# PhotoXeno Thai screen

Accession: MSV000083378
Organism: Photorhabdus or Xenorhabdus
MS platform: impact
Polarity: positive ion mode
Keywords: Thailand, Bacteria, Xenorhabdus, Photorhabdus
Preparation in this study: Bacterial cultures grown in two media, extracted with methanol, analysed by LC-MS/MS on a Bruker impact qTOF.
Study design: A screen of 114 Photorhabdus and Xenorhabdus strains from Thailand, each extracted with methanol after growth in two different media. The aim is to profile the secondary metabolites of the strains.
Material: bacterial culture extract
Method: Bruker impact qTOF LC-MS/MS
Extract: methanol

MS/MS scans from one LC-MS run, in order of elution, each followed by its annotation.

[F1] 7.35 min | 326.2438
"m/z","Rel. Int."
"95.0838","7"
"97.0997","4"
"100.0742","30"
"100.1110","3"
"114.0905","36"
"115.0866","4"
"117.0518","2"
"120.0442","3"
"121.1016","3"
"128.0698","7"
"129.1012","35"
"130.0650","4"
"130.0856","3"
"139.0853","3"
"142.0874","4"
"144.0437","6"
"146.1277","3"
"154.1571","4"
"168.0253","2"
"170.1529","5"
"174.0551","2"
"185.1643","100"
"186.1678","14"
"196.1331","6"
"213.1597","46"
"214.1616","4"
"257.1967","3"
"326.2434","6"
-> No annotation.

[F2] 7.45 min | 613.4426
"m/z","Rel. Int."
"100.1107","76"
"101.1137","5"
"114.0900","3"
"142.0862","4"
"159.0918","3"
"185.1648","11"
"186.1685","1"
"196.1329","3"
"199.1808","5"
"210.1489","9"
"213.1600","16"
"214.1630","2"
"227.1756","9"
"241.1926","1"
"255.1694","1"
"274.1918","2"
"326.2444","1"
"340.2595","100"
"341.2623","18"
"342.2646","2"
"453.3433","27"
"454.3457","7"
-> Ion C34H57N6O4+, likely [M+H]+ of C34H56N6O4; structure open. Class: Carboxylic acids and derivatives. Confidence 0.99.
Chance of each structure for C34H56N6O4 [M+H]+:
CC(C)C(NC(=O)C(C(C)C)N(C)C)C(=O)N(C)C(C(=O)N(C)C(C(=O)NCCc1c[nH]c2ccccc12)C(C)C)C(C)C (in silico) (15%)
none of these (85%)
Peaks:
100.1107 C6H14N+
185.1648 C10H21N2O+
199.1808 C11H23N2O+
210.1489 C12H20NO2+

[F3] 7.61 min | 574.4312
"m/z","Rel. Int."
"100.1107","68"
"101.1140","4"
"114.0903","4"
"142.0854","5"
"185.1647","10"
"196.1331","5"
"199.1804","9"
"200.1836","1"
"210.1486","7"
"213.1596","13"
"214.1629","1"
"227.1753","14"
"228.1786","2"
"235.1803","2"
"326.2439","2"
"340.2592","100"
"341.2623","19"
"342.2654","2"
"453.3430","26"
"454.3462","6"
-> Ion C32H56N5O4+, likely [M+H]+ of C32H55N5O4; structure open. Class: Carboxylic acids and derivatives. Confidence 0.98.
Chance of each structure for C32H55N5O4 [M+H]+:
CC(C)C(NC(=O)C(C(C)C)N(C)C)C(=O)N(C)C(C(=O)N(C)C(C(=O)NCCc1ccccc1)C(C)C)C(C)C (in silico) (13%)
Rhabdopeptide 2, CNC(C(=O)N(C)C(CC(C)C)C(=O)NC(C(=O)N(C)C(C(=O)NCCc1ccccc1)C(C)C)C(C)C)C(C)C (12%)
Rhabdopeptide 1, CNC(CC(C)C)C(=O)N(C)C(C(=O)NC(C(=O)N(C)C(C(=O)NCCc1ccccc1)C(C)C)C(C)C)C(C)C (10%)
CNC(CC(C)C)C(=O)NC(C(=O)N(C)C(C(=O)N(C)C(C(=O)NCCc1ccccc1)C(C)C)C(C)C)C(C)C (8%)
none of these (57%)
Peaks:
100.1107 C6H14N+
142.0854 C7H12NO2+
185.1647 C10H21N2O+
196.1331 C11H18NO2+
199.1804 C11H23N2O+
210.1486 C12H20NO2+
213.1596 C11H21N2O2+
227.1753 C12H23N2O2+

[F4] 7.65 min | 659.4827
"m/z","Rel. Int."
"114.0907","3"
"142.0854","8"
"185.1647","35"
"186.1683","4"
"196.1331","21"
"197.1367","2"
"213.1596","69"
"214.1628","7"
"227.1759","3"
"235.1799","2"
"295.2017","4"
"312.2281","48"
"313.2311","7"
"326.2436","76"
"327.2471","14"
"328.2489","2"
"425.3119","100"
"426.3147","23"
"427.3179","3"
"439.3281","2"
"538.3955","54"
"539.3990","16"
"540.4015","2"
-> Ion C36H63N6O5+, likely [M+H]+ of C36H62N6O5; structure open. Class: Carboxylic acids and derivatives. Confidence 0.98.
Chance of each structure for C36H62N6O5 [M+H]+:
Rhabdopeptide N, CNC(C(=O)NC(C(=O)N(C)C(C(=O)NC(C(=O)N(C)C(C(=O)NCCc1ccccc1)C(C)C)C(C)C)C(C)C)C(C)C)C(C)C (18%)
CC(C)C(N)C(=O)N(C)C(C(=O)NC(C(=O)N(C)C(C(=O)N(C)C(C(=O)NCCc1ccccc1)C(C)C)C(C)C)C(C)C)C(C)C (in silico) (12%)
Rhabdopeptide L, CNC(C(=O)NC(C(=O)NC(C(=O)N(C)C(C(=O)N(C)C(C(=O)NCCc1ccccc1)C(C)C)C(C)C)C(C)C)C(C)C)C(C)C (7%)
Rhabdopeptide M, CNC(C(=O)NC(C(=O)N(C)C(C(=O)N(C)C(C(=O)NC(C(=O)NCCc1ccccc1)C(C)C)C(C)C)C(C)C)C(C)C)C(C)C (3%)
none of these (60%)
Peaks:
142.0854 C7H12NO2+
185.1647 C10H21N2O+
196.1331 C11H18NO2+
213.1596 C11H21N2O2+

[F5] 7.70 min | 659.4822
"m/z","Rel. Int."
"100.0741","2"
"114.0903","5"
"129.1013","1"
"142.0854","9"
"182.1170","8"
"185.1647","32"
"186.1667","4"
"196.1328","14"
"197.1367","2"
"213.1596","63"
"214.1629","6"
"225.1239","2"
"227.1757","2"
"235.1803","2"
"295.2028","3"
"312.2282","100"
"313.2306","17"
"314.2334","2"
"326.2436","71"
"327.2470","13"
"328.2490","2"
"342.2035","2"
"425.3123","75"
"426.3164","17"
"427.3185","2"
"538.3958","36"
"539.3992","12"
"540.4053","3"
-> Ion C36H63N6O5+, likely [M+H]+ of C36H62N6O5; structure open. Class: Carboxylic acids and derivatives. Confidence 0.98.
Chance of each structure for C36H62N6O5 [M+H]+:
Rhabdopeptide N, CNC(C(=O)NC(C(=O)N(C)C(C(=O)NC(C(=O)N(C)C(C(=O)NCCc1ccccc1)C(C)C)C(C)C)C(C)C)C(C)C)C(C)C (18%)
CC(C)C(N)C(=O)N(C)C(C(=O)NC(C(=O)N(C)C(C(=O)N(C)C(C(=O)NCCc1ccccc1)C(C)C)C(C)C)C(C)C)C(C)C (in silico) (12%)
Rhabdopeptide L, CNC(C(=O)NC(C(=O)NC(C(=O)N(C)C(C(=O)N(C)C(C(=O)NCCc1ccccc1)C(C)C)C(C)C)C(C)C)C(C)C)C(C)C (7%)
Rhabdopeptide M, CNC(C(=O)NC(C(=O)N(C)C(C(=O)N(C)C(C(=O)NC(C(=O)NCCc1ccccc1)C(C)C)C(C)C)C(C)C)C(C)C)C(C)C (3%)
none of these (60%)
Peaks:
114.0903 C6H12NO+
142.0854 C7H12NO2+
182.1170 C10H16NO2+
185.1647 C10H21N2O+
196.1328 C11H18NO2+
213.1596 C11H21N2O2+

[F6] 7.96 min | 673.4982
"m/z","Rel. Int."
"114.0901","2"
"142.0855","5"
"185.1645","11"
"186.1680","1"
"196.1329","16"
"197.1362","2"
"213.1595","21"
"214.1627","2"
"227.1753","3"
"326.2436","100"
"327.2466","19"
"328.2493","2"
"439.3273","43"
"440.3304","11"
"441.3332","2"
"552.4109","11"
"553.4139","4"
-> Ion C37H65N6O5+, likely [M+H]+ of C37H64N6O5; structure open. Class: Carboxylic acids and derivatives. Confidence 0.98.
Chance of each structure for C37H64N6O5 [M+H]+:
CNC(C(=O)NC(C(=O)N(C)C(C(=O)N(C)C(C(=O)N(C)C(C(=O)NCCc1ccccc1)C(C)C)C(C)C)C(C)C)C(C)C)C(C)C (50%)
none of these (50%)
Peaks:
142.0855 C7H12NO2+
185.1645 C10H21N2O+
196.1329 C11H18NO2+
213.1595 C11H21N2O2+

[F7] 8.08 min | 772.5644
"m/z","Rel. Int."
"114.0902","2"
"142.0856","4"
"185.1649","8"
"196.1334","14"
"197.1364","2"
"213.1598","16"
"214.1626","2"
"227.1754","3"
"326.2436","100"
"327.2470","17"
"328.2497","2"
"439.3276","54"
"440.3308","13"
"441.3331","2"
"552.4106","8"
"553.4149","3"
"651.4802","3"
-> Ion C42H74N7O6+, likely [M+H]+ of C42H73N7O6; structure open. Class: Carboxylic acids and derivatives. Confidence 0.95.
Chance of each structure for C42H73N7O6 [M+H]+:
Rhabdopeptide O, CNC(C(=O)NC(C(=O)N(C)C(C(=O)N(C)C(C(=O)NC(C(=O)N(C)C(C(=O)NCCc1ccccc1)C(C)C)C(C)C)C(C)C)C(C)C)C(C)C)C(C)C (12%)
CNC(C(=O)NC(C(=O)N(C)C(C(=O)N(C)C(C(=O)N(C)C(C(=O)NC(C(=O)NCCc1ccccc1)C(C)C)C(C)C)C(C)C)C(C)C)C(C)C)C(C)C (in silico) (6%)
none of these (82%)
Peaks:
142.0856 C7H12NO2+
185.1649 C10H21N2O+
196.1334 C11H18NO2+
213.1598 C11H21N2O2+

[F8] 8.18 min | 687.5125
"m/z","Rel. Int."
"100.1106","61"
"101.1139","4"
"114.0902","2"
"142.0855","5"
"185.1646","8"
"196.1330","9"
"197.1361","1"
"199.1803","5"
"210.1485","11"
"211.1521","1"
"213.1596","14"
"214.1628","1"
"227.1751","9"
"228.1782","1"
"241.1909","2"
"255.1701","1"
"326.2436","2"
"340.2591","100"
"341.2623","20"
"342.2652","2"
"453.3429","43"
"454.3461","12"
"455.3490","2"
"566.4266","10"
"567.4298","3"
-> Ion C38H67N6O5+, likely [M+H]+ of C38H66N6O5; structure open. Class: Carboxylic acids and derivatives. Confidence 0.94.
Chance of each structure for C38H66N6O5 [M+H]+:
CC(C)C(NC(=O)C(C(C)C)N(C)C)C(=O)N(C)C(C(=O)N(C)C(C(=O)N(C)C(C(=O)NCCc1ccccc1)C(C)C)C(C)C)C(C)C (in silico) (12%)
CNC(CC(C)C)C(=O)NC(C(=O)N(C)C(C(=O)N(C)C(C(=O)N(C)C(C(=O)NCCc1ccccc1)C(C)C)C(C)C)C(C)C)C(C)C (10%)
none of these (78%)
Peaks:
100.1106 C6H14N+
142.0855 C7H12NO2+
185.1646 C10H21N2O+
196.1330 C11H18NO2+
199.1803 C11H23N2O+
210.1485 C12H20NO2+
213.1596 C11H21N2O2+
227.1751 C12H23N2O2+

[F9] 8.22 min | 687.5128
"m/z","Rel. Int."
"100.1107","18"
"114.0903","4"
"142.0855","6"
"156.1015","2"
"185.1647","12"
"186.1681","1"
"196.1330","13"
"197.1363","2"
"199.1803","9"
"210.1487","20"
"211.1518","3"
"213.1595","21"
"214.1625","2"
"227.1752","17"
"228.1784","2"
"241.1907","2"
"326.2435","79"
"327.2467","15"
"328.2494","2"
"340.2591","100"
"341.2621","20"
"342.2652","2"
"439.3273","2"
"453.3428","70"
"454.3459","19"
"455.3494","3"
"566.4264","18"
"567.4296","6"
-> Ion C38H67N6O5+, likely [M+H]+ of C38H66N6O5; structure open. Class: Carboxylic acids and derivatives. Confidence 0.92.
Chance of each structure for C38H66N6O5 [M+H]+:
CC(C)C(NC(=O)C(C(C)C)N(C)C)C(=O)N(C)C(C(=O)N(C)C(C(=O)N(C)C(C(=O)NCCc1ccccc1)C(C)C)C(C)C)C(C)C (in silico) (12%)
CNC(CC(C)C)C(=O)NC(C(=O)N(C)C(C(=O)N(C)C(C(=O)N(C)C(C(=O)NCCc1ccccc1)C(C)C)C(C)C)C(C)C)C(C)C (10%)
none of these (78%)
Peaks:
100.1107 C6H14N+
142.0855 C7H12NO2+
185.1647 C10H21N2O+
196.1330 C11H18NO2+
199.1803 C11H23N2O+
210.1487 C12H20NO2+
213.1595 C11H21N2O2+
227.1752 C12H23N2O2+

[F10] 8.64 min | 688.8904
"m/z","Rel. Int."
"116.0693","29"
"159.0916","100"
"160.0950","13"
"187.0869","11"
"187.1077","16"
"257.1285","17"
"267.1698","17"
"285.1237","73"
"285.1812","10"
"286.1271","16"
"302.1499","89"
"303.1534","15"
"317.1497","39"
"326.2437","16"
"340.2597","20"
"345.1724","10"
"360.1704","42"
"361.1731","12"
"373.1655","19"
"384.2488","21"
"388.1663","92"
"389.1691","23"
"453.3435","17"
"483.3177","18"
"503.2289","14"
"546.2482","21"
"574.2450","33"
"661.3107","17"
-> Not annotated.

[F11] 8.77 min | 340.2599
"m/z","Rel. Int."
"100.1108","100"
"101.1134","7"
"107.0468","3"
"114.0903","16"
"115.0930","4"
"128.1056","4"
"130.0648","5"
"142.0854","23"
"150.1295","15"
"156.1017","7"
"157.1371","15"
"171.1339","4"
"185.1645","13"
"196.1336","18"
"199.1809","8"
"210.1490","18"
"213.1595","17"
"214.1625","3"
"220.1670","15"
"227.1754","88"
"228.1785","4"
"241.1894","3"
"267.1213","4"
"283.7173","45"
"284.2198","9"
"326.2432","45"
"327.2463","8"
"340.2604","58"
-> No annotation.

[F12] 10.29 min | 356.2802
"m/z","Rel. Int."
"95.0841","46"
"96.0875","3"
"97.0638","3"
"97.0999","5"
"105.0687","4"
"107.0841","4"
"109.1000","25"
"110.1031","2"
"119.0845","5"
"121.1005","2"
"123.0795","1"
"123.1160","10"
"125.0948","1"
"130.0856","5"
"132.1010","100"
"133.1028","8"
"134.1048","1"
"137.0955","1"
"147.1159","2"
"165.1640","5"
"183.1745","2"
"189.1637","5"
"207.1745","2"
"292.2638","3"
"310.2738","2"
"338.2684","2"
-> Ion C20H38NO4+, likely [M+H]+ of C20H37NO4; structure open. Class: Carboxylic acids and derivatives. Confidence 0.96.
Peaks:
95.0841 C7H11+
97.0999 C7H13+
107.0841 C8H11+
109.1000 C8H13+
119.0845 C9H11+
123.1160 C9H15+
130.0856 C6H12NO2+
132.1010 C6H14NO2+
165.1640 C12H21+
189.1637 C14H21+

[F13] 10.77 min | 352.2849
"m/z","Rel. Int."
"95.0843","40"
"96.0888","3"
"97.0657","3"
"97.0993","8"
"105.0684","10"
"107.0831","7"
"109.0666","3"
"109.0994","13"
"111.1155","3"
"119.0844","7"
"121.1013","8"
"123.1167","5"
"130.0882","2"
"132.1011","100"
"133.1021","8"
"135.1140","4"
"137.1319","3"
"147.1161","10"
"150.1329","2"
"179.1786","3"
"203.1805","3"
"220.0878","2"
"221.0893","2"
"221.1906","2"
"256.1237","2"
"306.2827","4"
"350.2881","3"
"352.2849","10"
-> The ion is C21H38NO3+. Confidence 0.94.
Peaks:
95.0843 C7H11+
97.0993 C7H13+
105.0684 C8H9+
107.0831 C8H11+
109.0994 C8H13+
119.0844 C9H11+
121.1013 C9H13+
123.1167 C9H15+
132.1011 C6H14NO2+
147.1161 C11H15+
352.2849 C21H38NO3+ (precursor)

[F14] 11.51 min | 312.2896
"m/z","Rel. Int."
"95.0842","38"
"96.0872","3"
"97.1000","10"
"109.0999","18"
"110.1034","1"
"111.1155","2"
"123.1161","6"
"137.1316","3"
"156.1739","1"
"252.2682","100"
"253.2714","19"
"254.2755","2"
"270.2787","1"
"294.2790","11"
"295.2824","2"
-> Tentative composition C19H38NO2+. Confidence 0.74.
Peaks:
95.0842 C7H11+
97.1000 C7H13+
109.0999 C8H13+
123.1161 C9H15+
252.2682 C17H34N+ loss of C2H4O2
294.2790 C19H36NO+ loss of H2O

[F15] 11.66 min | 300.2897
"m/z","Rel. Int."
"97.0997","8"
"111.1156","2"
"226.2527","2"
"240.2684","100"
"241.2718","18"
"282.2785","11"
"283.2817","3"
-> Ion C18H38NO2+, likely [M+H]+ of C18H37NO2; structure open. Confidence 0.98.
Chance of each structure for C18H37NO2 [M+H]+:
N-[(2S,3R)-3-hydroxyhexadecan-2-yl]acetamide, CCCCCCCCCCCCCC(O)C(C)NC(C)=O (22%)
N-(16-hydroxyhexadecyl)acetamide, CC(=O)NCCCCCCCCCCCCCCCCO (18%)
N-(2-hydroxyhexadecan-6-yl)acetamide, CCCCCCCCCCC(CCCC(C)O)NC(C)=O (3%)
none of these (57%)
Peaks:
97.0997 C7H13+
240.2684 C16H34N+ loss of C2H4O2
282.2785 C18H36NO+ loss of H2O

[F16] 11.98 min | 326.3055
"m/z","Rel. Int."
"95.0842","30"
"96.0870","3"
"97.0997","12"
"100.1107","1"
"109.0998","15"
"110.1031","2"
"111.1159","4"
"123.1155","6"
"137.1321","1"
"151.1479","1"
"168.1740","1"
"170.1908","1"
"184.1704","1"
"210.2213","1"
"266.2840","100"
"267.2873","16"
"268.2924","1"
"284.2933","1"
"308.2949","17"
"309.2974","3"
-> Tentative composition C20H40NO2+. Confidence 0.79.
Peaks:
95.0842 C7H11+
97.0997 C7H13+
109.0998 C8H13+
123.1155 C9H15+
266.2840 C18H36N+ loss of C2H4O2
308.2949 C20H38NO+ loss of H2O

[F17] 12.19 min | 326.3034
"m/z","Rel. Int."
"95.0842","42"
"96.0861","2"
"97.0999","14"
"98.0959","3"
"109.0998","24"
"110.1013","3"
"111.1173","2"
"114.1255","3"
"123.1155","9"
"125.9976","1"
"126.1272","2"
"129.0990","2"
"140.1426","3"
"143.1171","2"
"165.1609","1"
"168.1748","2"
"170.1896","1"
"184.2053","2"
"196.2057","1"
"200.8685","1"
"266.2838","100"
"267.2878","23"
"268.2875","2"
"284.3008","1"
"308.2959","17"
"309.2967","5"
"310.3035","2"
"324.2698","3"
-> Tentative composition C20H40NO2+. Confidence 0.79.
Peaks:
95.0842 C7H11+
97.0999 C7H13+
109.0998 C8H13+
123.1155 C9H15+
266.2838 C18H36N+ loss of C2H4O2
308.2959 C20H38NO+ loss of H2O

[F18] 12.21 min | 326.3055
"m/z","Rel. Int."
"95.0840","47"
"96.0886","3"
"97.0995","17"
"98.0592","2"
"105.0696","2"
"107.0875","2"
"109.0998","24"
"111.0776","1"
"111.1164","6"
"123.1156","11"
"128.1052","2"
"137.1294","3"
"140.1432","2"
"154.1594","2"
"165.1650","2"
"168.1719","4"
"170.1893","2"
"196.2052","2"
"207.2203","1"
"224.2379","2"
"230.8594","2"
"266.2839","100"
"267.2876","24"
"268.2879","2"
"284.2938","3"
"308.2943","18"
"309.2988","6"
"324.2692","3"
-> Tentative composition C20H40NO2+. Confidence 0.79.
Peaks:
95.0840 C7H11+
97.0995 C7H13+
109.0998 C8H13+
111.1164 C8H15+
123.1156 C9H15+
266.2839 C18H36N+ loss of C2H4O2
308.2943 C20H38NO+ loss of H2O

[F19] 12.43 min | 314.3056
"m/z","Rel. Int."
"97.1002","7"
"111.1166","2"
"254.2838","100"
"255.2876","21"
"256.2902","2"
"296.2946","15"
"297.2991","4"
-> Ion C19H40NO2+, likely [M+H]+ of C19H39NO2; structure open. Confidence 0.99.
Chance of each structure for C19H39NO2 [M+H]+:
CCCCCCCCCCCCCCC(O)C(C)NC(C)=O (in silico) (10%)
none of these (90%)
Peaks:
97.1002 C7H13+
254.2838 C17H36N+ loss of C2H4O2
296.2946 C19H38NO+ loss of H2O

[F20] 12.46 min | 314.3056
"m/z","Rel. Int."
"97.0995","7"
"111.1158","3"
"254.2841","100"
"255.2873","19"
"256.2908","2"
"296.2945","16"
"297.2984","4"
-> Ion C19H40NO2+, likely [M+H]+ of C19H39NO2; structure open. Class: Carboxylic acids and derivatives. Confidence 0.99.
Chance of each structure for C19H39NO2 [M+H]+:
CCCCCCCCCCCCCCC(O)C(C)NC(C)=O (in silico) (10%)
none of these (90%)
Peaks:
97.0995 C7H13+
254.2841 C17H36N+ loss of C2H4O2
296.2945 C19H38NO+ loss of H2O

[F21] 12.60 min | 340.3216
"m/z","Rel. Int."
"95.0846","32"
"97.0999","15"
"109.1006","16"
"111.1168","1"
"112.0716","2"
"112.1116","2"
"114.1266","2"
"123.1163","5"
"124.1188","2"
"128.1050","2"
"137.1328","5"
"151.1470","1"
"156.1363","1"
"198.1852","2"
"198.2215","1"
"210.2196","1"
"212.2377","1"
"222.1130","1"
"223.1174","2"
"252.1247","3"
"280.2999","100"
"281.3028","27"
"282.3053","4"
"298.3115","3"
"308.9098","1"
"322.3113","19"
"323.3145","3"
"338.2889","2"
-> Ion C21H42NO2+, likely [M+H]+ of C21H41NO2; structure open. Confidence 0.95.
Peaks:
95.0846 C7H11+
97.0999 C7H13+
109.1006 C8H13+
123.1163 C9H15+
137.1328 C10H17+
280.2999 C19H38N+ loss of C2H4O2
322.3113 C21H40NO+ loss of H2O

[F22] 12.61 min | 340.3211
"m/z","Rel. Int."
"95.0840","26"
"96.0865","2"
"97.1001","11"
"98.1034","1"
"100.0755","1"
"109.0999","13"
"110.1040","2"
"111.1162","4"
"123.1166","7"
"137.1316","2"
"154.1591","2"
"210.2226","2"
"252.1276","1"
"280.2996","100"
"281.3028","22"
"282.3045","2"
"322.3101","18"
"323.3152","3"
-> Ion C21H42NO2+, likely [M+H]+ of C21H41NO2; structure open. Confidence 0.97.
Peaks:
95.0840 C7H11+
97.1001 C7H13+
109.0999 C8H13+
111.1162 C8H15+
123.1166 C9H15+
280.2996 C19H38N+ loss of C2H4O2
322.3101 C21H40NO+ loss of H2O

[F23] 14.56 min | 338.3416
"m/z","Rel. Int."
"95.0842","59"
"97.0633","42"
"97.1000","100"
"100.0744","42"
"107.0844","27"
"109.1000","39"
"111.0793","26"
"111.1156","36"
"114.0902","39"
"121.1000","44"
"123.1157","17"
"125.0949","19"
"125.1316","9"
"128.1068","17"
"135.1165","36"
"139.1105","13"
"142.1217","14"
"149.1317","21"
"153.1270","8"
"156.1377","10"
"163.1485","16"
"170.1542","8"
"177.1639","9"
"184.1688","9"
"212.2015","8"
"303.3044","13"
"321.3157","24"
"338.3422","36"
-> Level 3: C22H43NO | [M+H]+ | FA 22:1 amide or isomer. The chain is known only by its carbons and double bonds.
Peaks:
95.0842 C7H11+
97.1000 C7H13+
100.0744 C5H10NO+
107.0844 C8H11+
109.1000 C8H13+
111.1156 C8H15+
114.0902 C6H12NO+
121.1000 C9H13+
123.1157 C9H15+
125.0949 C8H13O+
128.1068 C7H14NO+
135.1165 C10H15+
139.1105 C9H15O+
142.1217 C8H16NO+
149.1317 C11H17+
153.1270 C10H17O+
156.1377 C9H18NO+
163.1485 C12H19+
170.1542 C10H20NO+
177.1639 C13H21+
184.1688 C11H22NO+
212.2015 C13H26NO+
303.3044 C22H39+ loss of H2O + NH3
321.3157 C22H41O+ loss of NH3
338.3422 C22H44NO+ (precursor)

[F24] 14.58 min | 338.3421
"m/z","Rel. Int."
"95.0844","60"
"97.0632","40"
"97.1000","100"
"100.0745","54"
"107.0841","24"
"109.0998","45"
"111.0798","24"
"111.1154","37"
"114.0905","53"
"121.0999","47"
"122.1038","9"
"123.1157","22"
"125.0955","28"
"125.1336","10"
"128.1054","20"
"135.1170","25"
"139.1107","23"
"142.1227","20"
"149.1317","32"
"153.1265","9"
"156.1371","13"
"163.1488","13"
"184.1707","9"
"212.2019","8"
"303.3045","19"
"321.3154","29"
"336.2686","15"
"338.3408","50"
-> Lipid FA 22:1 amide (C22H43NO, [M+H]+); chains and positions are not fixed. Confidence 0.95.
Peaks:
95.0844 C7H11+
97.0632 C6H9O+
97.1000 C7H13+
100.0745 C5H10NO+
107.0841 C8H11+
109.0998 C8H13+
111.0798 C7H11O+
111.1154 C8H15+
114.0905 C6H12NO+
121.0999 C9H13+
123.1157 C9H15+
125.0955 C8H13O+
125.1336 C9H17+
128.1054 C7H14NO+
135.1170 C10H15+
139.1107 C9H15O+
142.1227 C8H16NO+
149.1317 C11H17+
153.1265 C10H17O+
156.1371 C9H18NO+
163.1488 C12H19+
212.2019 C13H26NO+
303.3045 C22H39+ loss of H2O + NH3
321.3154 C22H41O+ loss of NH3
338.3408 C22H44NO+ (precursor)
